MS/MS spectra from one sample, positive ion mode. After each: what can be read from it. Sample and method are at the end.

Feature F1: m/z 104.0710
58.0659 100 C3H8N+ loss of CH2O2
60.0816 8 C3H10N+ loss of CO2
104.0710 19 precursor
ID: Likely formula C4H9NO2 ([M+H]+, ion C4H10NO2+). Observed at 0.2 min.
Possible structures for C4H9NO2 [M+H]+ (probability): N-Ethylglycine, CCNCC(=O)O 0.11 | 3-amino-1-hydroxybutan-2-one, CC(N)C(=O)CO 0.04 | N-Methyl-alanine, CNC(C)C(=O)O 0.04 | none of these 0.81

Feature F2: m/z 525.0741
122.0603 8 C7H8NO+
138.0549 51 C7H8NO2+
153.0782 14
169.0194 4
184.0426 100
185.0519 9
302.0738 5 C18H9FN3O+
304.0889 55 C18H11FN3O+
316.0891 10
320.0841 22 C18H11FN3O2+
335.1062 6
400.0590 38
480.0160 90
525.0744 6 precursor
ID: Formula only (level 4): ion C21H14FN8O6S+; adduct uncertain. Observed at 6.3 min.

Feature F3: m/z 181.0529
55.0187 4 C3H3O+
61.0292 8 C2H5O2+
65.0063 7 CH5OS+
69.0342 100 C4H5O+
71.0499 6 C4H7O+
75.0269 7 C3H7S+
81.0341 5 C5H5O+
87.0268 7 C4H7S+ loss of C2H6O4
99.0444 7 C5H7O2+ loss of CH6O2S
115.0214 4 C5H7OS+ loss of CH6O3
133.0318 17 C5H9O2S+ loss of CH4O2
163.0421 20 C6H11O3S+ loss of H2O
181.0531 8 precursor
ID: Likely formula C6H12O4S ([M+H]+, ion C6H13O4S+). Observed at 1.3 min.

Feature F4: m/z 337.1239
56.0503 7 C3H6N+
60.0452 7 C2H6NO+
73.0290 13 C3H5O2+
74.0607 15 C3H8NO+
86.0606 29 C4H8NO+
88.0399 14 C3H6NO2+
102.0555 10 C4H8NO2+
114.0553 16 C5H8NO2+
116.9665 5
132.0035 6
132.0656 100 C5H10NO3+
160.0604 60 C6H10NO4+
169.0356 24 C4H9O7+
176.0913 14
203.0768 4
204.0242 11
204.0865 49 C8H14NO5+
279.0565 6
311.0356 5
337.1240 100 precursor
ID: Likely formula C12H20N2O9 ([M+H]+, ion C12H21N2O9+). Likely class: Carboxylic acids and derivatives. Observed at 1.3 min.
Possible structures for C12H20N2O9 [M+H]+ (probability): O=C(O)CN(CCOCCN(CC(=O)O)CC(=O)O)CC(=O)O 0.30 | O=C(O)CN(CCN(CC(=O)O)CC(=O)OCCO)CC(=O)O 0.18 | none of these 0.52

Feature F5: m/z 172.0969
70.0294 5 C3H4NO+
70.0658 9 C4H8N+
98.0605 100 C5H8NO+ loss of C3H6O2
126.0914 41 C7H12NO+ loss of CH2O2
130.9664 5
148.9769 12
154.1226 29
172.0968 20 precursor
ID: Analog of 1-Methylpiperidine-2-carboxylic acid (CN1CCCCC1C(=O)O); mass difference +27.9949, +CO. Likely C8H13NO3, observed as [M+H]+. The scaffold is a hypothesis. Observed at 5.1 min.

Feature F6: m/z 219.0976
84.0449 94 C4H6NO+
84.0813 6 C5H10N+
90.0555 100 C3H8NO2+
128.0706 6 C6H10NO2+ loss of C2H5NO3
130.0499 38 C5H8NO3+ loss of C3H7NO2
156.0654 38 C7H10NO3+ loss of CH5NO2
156.1015 6
202.0707 26 C8H12NO5+ loss of NH3
219.0973 28 precursor
ID: Neutral formula C8H14N2O5 ([M+H]+); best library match Gamma-Glutamylalanine, SMILES CC(NC(=O)CCC(N)C(=O)O)C(=O)O. Observed at 1.3 min.

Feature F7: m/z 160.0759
114.0919 5
117.0574 7
118.0653 100 C8H8N+ loss of C2H2O
130.0651 6 C9H8N+ loss of CH2O
131.0729 7
132.0808 35 C9H10N+ loss of CO
160.0756 33 precursor
ID: The ion is C10H10NO+. Likely class: Indoles and derivatives. May be an in-source fragment. Observed at 5.6 min.

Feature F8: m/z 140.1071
55.0550 2 C4H7+ loss of C4H7NO
56.0503 1 C3H6N+ loss of C5H8O
67.0548 2 C5H7+ loss of C3H7NO
69.0705 1 C5H9+ loss of C3H5NO
84.0450 1 C4H6NO+ loss of C4H8
94.0658 3 C6H8N+ loss of C2H6O
95.0860 12 C7H11+ loss of CH3NO
96.9496 1
97.1015 1 C7H13+ loss of HNCO
98.0973 1 C6H12N+ loss of C2H2O
105.0703 2 C8H9+ loss of H2O + NH3
107.0730 1
110.0604 1 C6H8NO+ loss of C2H6
111.0682 10
112.0759 8 C6H10NO+ loss of C2H4
112.1122 1 C7H14N+ loss of CO
116.9724 2
122.0604 1
122.0965 11 C8H12N+ loss of H2O
123.0806 9 C8H11O+ loss of NH3
125.0838 1
140.1070 100 precursor
ID: The ion is C8H14NO+. Observed at 5.7 min.

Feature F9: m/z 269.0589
140.0164 6 C6H6NOS+
155.0273 46 C6H7N2OS+
181.0429 66 C8H9N2OS+ loss of C3H4O3
223.0537 11 C10H11N2O2S+ loss of CH2O2
227.0483 100 C9H11N2O3S+ loss of C2H2O
269.0584 16 precursor
ID: Likely formula C11H12N2O4S ([M+H]+, ion C11H13N2O4S+). Observed at 4.7 min.

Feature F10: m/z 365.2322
61.0293 4 C2H5O2+
81.0705 4 C6H9+
92.0500 4
93.0704 4 C7H9+
97.0653 6 C6H9O+
105.0703 5 C8H9+
109.0652 4 C7H9O+
119.0858 4 C9H11+
121.0650 23 C8H9O+
123.0806 5 C8H11O+
135.0803 3 C9H11O+
145.1011 6 C11H13+
147.1167 9 C11H15+
149.1325 5 C11H17+
171.1166 4 C13H15+
173.1324 5 C13H17+
180.1018 5
185.1324 6 C14H17+
269.1897 22
329.2109 5
347.2211 6
365.2319 100 precursor
ID: Likely formula C21H32O5 ([M+H]+, ion C21H33O5+). Likely class: Steroids and steroid derivatives. Observed at 5.6 min.
Possible structures for C21H32O5 [M+H]+ (probability): 20alpha-Dihydrocortisol, CC12CCC(=O)C=C1CCC1C2C(O)CC2(C)C1CCC2(O)C(O)CO 0.46 | CC12C(=CC(=O)CC1O)CCC1C2CCC2(C)C1CCC2(O)C(O)CO 0.08 | none of these 0.46

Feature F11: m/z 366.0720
65.0394 2
92.0500 25
121.0650 3 C8H9O+
122.0601 7 C7H8NO+
122.0684 2
140.0706 2 C7H10NO2+
152.0705 4 C8H10NO2+
180.1012 3
181.1055 3
182.0269 1 C8H8NO2S+
212.9841 2
215.0000 1
270.1930 5
283.9676 3
293.0731 5
301.9784 2
307.0891 2 C15H13F2N2O3+ loss of CHNS
318.0676 2
334.0440 2
335.0530 1
336.0247 2
366.0714 100 precursor
ID: The ion is C16H14F2N3O3S+. Observed at 5.7 min.
Possible structures (probability): Pantoprazole, COc1ccnc(CS(=O)c2nc3cc(OC(F)F)ccc3[nH]2)c1OC as [M+H-H2O]+ 0.30 | COc1ccnc(CSc2nc3cc4c(cc3[nH]2)OC4(F)F)c1OC as [M+H]+ (in silico) 0.04 | none of these 0.66

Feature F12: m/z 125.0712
81.0453 7 C4H5N2+ loss of C2H4O
82.0532 68
83.0611 4 C4H7N2+ loss of C2H2O
107.0608 16 C6H7N2+ loss of H2O
111.0209 27
125.0711 100 precursor
ID: The ion is C6H9N2O+. Observed at 4.7 min.
Possible structures for C6H8N2O [M+H]+ (probability): 1-(1H-imidazol-5-yl)propan-2-one, CC(=O)Cc1cnc[nH]1 0.06 | 3-(1H-imidazol-5-yl)propanal, O=CCCc1cnc[nH]1 0.05 | 2-(1H-pyrrol-2-ylamino)acetaldehyde, O=CCNc1ccc[nH]1 0.03 | none of these 0.86

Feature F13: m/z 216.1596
69.0706 13 C5H9+
86.0606 100 C4H8NO+
95.0860 33 C7H11+
112.0760 37 C6H10NO+
113.0963 11 C7H13O+
124.0758 34
138.0549 16
142.0863 79 C7H12NO2+ loss of C4H10O
153.0785 8
198.1488 54 C11H20NO2+ loss of H2O
ID: Likely formula C11H21NO3 ([M+H]+, ion C11H22NO3+). Observed at 5.0 min.

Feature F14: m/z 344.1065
119.0606 32 C7H7N2+
122.0604 6 C7H8NO+
150.0916 3 C9H12NO+
154.0321 44 C7H8NOS+
226.0531 61
311.1262 10
344.1060 100 precursor
ID: Likely formula C17H17N3O3S ([M+H]+, ion C17H18N3O3S+). Observed at 5.2 min.
Possible structures for C17H17N3O3S [M+H]+ (probability): Cc1c(OCCC(=O)O)ccnc1CSc1nc2ccccc2[nH]1 (in silico) 0.22 | none of these 0.78

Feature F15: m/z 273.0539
110.0603 34 C6H8NO+
152.0706 100 C8H10NO2+
232.0273 62 C8H10NO5S+ loss of C2H3N
ID: The ion is C10H13N2O5S+. Observed at 4.8 min.

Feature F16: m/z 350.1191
56.0503 13 C3H6N+
60.0451 4 C2H6NO+
74.0607 12 C3H8NO+
86.0606 18 C4H8NO+
88.0398 15 C3H6NO2+
102.0553 12 C4H8NO2+
114.0552 21 C5H8NO2+
130.0499 44 C5H8NO3+
132.0656 66 C5H10NO3+
160.0603 63 C6H10NO4+
171.0766 3 C7H11N2O3+
189.0869 3 C7H13N2O4+
217.0817 35 C8H13N2O5+
247.0928 3 C9H15N2O6+
304.1133 5
350.1190 100 precursor
ID: Likely formula C12H19N3O9 ([M+H]+, ion C12H20N3O9+). Observed at 1.1 min.
Possible structures for C12H19N3O9 [M+H]+ (probability): O=C(O)CNC(=O)CN(CCN(CC(=O)O)CC(=O)O)CC(=O)O (in silico) 0.22 | none of these 0.78

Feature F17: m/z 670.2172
118.0653 6 C8H8N+
144.0807 10 C10H10N+
146.0600 46
159.0917 5 C10H11N2+
188.0705 100
205.0970 82
409.1862 13
466.1271 7
ID: Formula only (level 4): C29H29F2N9O8, [M+H]+. Observed at 4.9 min.

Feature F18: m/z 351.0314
140.0165 100 C6H6NOS+
152.0318 8
166.0321 16 C8H8NOS+
182.0270 41 C8H8NO2S+
208.0427 20 C10H10NO2S+
222.0195 25
225.0693 5 C10H13N2O2S+
254.0480 7 C11H12NO4S+ loss of H3NO3S
271.0745 76
ID: Likely formula C11H14N2O7S2 ([M+H]+, ion C11H15N2O7S2+). Observed at 4.8 min.
Possible structures for C11H14N2O7S2 [M+H]+ (probability): CC(=O)Nc1ccc(OS(=O)(=O)O)c(SCC(N)C(=O)O)c1 (in silico) 0.20 | none of these 0.80

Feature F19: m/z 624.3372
81.0704 6 C6H9+
95.0860 5 C7H11+
107.0858 6 C8H11+
109.1014 5 C8H13+
119.0856 5 C9H11+
121.1012 4 C9H13+
145.1011 25 C11H13+
147.1165 6 C11H15+
149.1323 9 C11H17+
159.1169 5 C12H15+
199.1480 7 C15H19+
201.1637 5 C15H21+
213.1632 5
215.1790 6
227.1427 4
245.1532 5
309.2571 35
337.2520 12
355.2625 17
448.3049 100
606.3265 14
624.3369 25 precursor
ID: The ion is C32H50NO11+. Observed at 6.0 min.

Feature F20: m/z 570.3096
70.0658 6 C4H8N+
93.0703 3 C7H9+
100.0761 3 C5H10NO+
105.0702 4 C8H9+
107.0858 3 C8H11+
119.0855 3 C9H11+
121.0651 7 C8H9O+
159.1168 3 C12H15+
161.1323 22 C12H17+
255.2104 12
273.2212 3
353.1772 10
365.2838 4
394.3084 7 C24H42O4+•
412.3203 21
430.3306 8
454.3287 4
463.2512 5
472.3397 3
492.2774 3
510.2881 6
570.3091 100 precursor
ID: Likely formula C29H47NO8S ([M+H]+, ion C29H48NO8S+). Observed at 5.8 min.

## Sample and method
Species: Homo sapiens
Study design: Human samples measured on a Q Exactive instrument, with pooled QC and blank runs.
Method: Q Exactive
Data set: data grenoble-08-06-2020-blabla
